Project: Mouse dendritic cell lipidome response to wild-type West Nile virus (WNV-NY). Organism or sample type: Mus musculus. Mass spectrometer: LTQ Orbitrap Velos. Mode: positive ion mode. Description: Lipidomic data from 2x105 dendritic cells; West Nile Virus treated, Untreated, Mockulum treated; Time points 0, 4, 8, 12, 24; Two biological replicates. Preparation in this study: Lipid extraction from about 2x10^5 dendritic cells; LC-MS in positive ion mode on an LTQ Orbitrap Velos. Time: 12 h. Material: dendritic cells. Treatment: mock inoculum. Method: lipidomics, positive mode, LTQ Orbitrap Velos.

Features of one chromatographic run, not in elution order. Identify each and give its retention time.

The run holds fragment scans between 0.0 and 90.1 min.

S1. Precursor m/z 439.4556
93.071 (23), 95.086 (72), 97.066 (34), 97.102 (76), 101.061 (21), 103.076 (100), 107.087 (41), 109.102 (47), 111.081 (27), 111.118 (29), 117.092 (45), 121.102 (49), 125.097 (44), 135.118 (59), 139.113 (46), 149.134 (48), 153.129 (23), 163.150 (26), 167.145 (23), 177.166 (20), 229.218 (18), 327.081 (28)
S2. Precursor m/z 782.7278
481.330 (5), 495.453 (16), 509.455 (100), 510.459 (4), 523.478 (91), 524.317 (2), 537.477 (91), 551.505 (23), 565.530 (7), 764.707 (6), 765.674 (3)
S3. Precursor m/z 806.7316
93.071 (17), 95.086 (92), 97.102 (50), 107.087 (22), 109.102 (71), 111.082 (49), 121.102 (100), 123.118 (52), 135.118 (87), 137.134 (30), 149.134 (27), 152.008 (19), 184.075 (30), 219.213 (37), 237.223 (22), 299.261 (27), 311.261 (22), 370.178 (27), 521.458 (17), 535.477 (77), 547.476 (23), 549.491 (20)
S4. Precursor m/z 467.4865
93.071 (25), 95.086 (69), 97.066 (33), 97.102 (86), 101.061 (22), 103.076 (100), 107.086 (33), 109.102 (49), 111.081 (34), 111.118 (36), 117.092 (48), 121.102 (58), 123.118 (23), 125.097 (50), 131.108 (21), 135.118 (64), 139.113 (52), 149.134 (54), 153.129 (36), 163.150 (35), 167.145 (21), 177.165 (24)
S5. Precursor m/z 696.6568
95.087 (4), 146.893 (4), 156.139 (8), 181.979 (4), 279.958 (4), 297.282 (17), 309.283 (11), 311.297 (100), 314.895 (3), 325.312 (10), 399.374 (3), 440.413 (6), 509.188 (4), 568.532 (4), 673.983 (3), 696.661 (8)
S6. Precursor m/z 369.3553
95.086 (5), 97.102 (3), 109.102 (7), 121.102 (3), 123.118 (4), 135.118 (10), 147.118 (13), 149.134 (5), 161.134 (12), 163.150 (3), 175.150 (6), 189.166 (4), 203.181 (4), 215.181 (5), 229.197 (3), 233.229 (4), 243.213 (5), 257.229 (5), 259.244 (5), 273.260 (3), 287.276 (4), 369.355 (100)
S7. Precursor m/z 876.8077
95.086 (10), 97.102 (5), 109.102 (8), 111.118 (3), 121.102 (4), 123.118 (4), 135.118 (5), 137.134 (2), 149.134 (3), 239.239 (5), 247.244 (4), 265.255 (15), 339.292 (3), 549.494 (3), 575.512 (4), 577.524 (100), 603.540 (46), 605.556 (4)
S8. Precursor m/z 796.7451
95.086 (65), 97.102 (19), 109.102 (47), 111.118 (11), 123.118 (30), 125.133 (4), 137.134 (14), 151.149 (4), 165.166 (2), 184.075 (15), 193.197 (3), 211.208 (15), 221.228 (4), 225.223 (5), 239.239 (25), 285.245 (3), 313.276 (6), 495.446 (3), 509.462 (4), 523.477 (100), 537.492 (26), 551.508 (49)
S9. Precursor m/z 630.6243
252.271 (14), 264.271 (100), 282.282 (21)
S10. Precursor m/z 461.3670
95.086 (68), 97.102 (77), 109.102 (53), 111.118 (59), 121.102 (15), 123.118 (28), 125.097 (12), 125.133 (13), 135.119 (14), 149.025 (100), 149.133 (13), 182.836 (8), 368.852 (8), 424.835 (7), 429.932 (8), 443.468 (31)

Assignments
S1 (439.4556): Ion C29H59O2+, likely [M+H]+ of C29H58O2; structure open. Class: Fatty Acyls. Estimated probability 0.95. Eluted at 70.3 min.
Peak assignments: 93.071 C7H9+ | 95.086 C7H11+ | 97.066 C6H9O+ | 97.102 C7H13+ | 101.061 C5H9O2+ | 103.076 C5H11O2+ | 107.087 C8H11+ | 109.102 C8H13+ | 111.081 C7H11O+ | 111.118 C8H15+ | 117.092 C6H13O2+ | 121.102 C9H13+ | 125.097 C8H13O+ | 135.118 C10H15+ | 139.113 C9H15O+ | 149.134 C11H17+ | 153.129 C10H17O+ | 163.150 C12H19+ | 167.145 C11H19O+ | 177.166 C13H21+ | 229.218 C14H29O2+
Candidates for C29H58O2 [M+H]+, with the chance of each: Methyl octacosanoate, CCCCCCCCCCCCCCCCCCCCCCCCCCCC(=O)OC: 0.24 | ethyl heptacosanoate, CCCCCCCCCCCCCCCCCCCCCCCCCCC(=O)OCC: 0.04 | pentyl tetracosanoate, CCCCCCCCCCCCCCCCCCCCCCCC(=O)OCCCCC: 0.04 | other: 0.68
S2 (782.7278): Level 3: TG 45:0 | C48H92O6 | [M+NH4]+. Eluted at 73.7 min.
Peak assignments: 523.478 C33H63O4+
S3 (806.7316): triacylglycerol; TG 47:2; C50H92O6; [M+NH4]+. Eluted at 73.3 min.
Peak assignments: 93.071 C7H9+ | 95.086 C7H11+ | 97.102 C7H13+ | 107.087 C8H11+ | 109.102 C8H13+ | 111.082 C7H11O+ | 121.102 C9H13+ | 123.118 C9H15+ | 135.118 C10H15+ | 137.134 C10H17+ | 149.134 C11H17+ | 219.213 C16H27+ | 237.223 C16H29O+ | 299.261 C18H35O3+ | 311.261 C19H35O3+ | 535.477 C34H63O4+ | 547.476 C35H63O4+ | 549.491 C35H65O4+
S4 (467.4865): Tentative composition C31H63O2+. Estimated probability 0.76. Eluted at 71.5 min.
Peak assignments: 93.071 C7H9+ | 95.086 C7H11+ | 97.066 C6H9O+ | 97.102 C7H13+ | 101.061 C5H9O2+ | 103.076 C5H11O2+ | 107.086 C8H11+ | 109.102 C8H13+ | 111.081 C7H11O+ | 111.118 C8H15+ | 117.092 C6H13O2+ | 121.102 C9H13+ | 123.118 C9H15+ | 125.097 C8H13O+ | 131.108 C7H15O2+ | 135.118 C10H15+ | 139.113 C9H15O+ | 149.134 C11H17+ | 153.129 C10H17O+ | 163.150 C12H19+ | 167.145 C11H19O+ | 177.165 C13H21+
S5 (696.6568): The ion is C43H86NO5+. Estimated probability 0.99. Eluted at 69.9 min.
Peak assignments: 156.139 C9H18NO+ | 297.282 C19H37O2+ | 309.283 C20H37O2+ | 311.297 C20H39O2+ | 325.312 C21H41O2+ | 440.413 C27H54NO3+ | 696.661 C43H86NO5+ precursor
S6 (369.3553): The ion is C27H45+. Class: Steroids and steroid derivatives. Eluted at 76.5 min.
Peak assignments: 95.086 C7H11+ | 97.102 C7H13+ | 109.102 C8H13+ | 121.102 C9H13+ | 123.118 C9H15+ | 135.118 C10H15+ | 147.118 C11H15+ | 149.134 C11H17+ | 161.134 C12H17+ | 163.150 C12H19+ | 175.150 C13H19+ loss of C14H26 | 189.166 C14H21+ loss of C13H24 | 203.181 C15H23+ loss of C12H22 | 215.181 C16H23+ loss of C11H22 | 229.197 C17H25+ loss of C10H20 | 233.229 C17H29+ loss of C10H16 | 243.213 C18H27+ loss of C9H18 | 257.229 C19H29+ loss of C8H16 | 259.244 C19H31+ loss of C8H14 | 273.260 C20H33+ loss of C7H12 | 287.276 C21H35+ loss of C6H10 | 369.355 C27H45+ precursor
S7 (876.8077): Lipid: TG 52:2 (C55H102O6, [M+NH4]+). Eluted at 74.7 min.
Peak assignments: 95.086 C7H11+ | 97.102 C7H13+ | 109.102 C8H13+ | 121.102 C9H13+ | 123.118 C9H15+ | 135.118 C10H15+ | 239.239 C16H31O+ | 247.244 C18H31+ | 265.255 C18H33O+ | 577.524 C37H69O4+ | 603.540 C39H71O4+ | 605.556 C39H73O4+
S8 (796.7451): [M+NH4]+ of TG 46:0, C49H94O6 (rule-based lipid annotation). Eluted at 74.1 min.
Peak assignments: 95.086 C7H11+ | 97.102 C7H13+ | 109.102 C8H13+ | 111.118 C8H15+ | 123.118 C9H15+ | 137.134 C10H17+ | 151.149 C11H19+ | 211.208 C14H27O+ | 225.223 C15H29O+ | 239.239 C16H31O+ | 313.276 C19H37O3+ | 509.462 C32H61O4+ | 523.477 C33H63O4+ | 537.492 C34H65O4+ | 551.508 C35H67O4+
S9 (630.6243): Head-group and chain ions give ceramide: Cer 18:1;O2/24:1, C42H81NO3, [M+H-H2O]+. Eluted at 69.5 min.
Peak assignments: 252.271 C17H34N+ | 264.271 C18H34N+ | 282.282 C18H36NO+
S10 (461.3670): The ion is C29H49O4+. Estimated probability 0.94. Eluted at 72.0 min.
Peak assignments: 95.086 C7H11+ | 97.102 C7H13+ | 109.102 C8H13+ | 111.118 C8H15+ | 121.102 C9H13+ | 123.118 C9H15+ | 125.097 C8H13O+ | 125.133 C9H17+ | 149.025 C8H5O3+ | 149.133 C11H17+
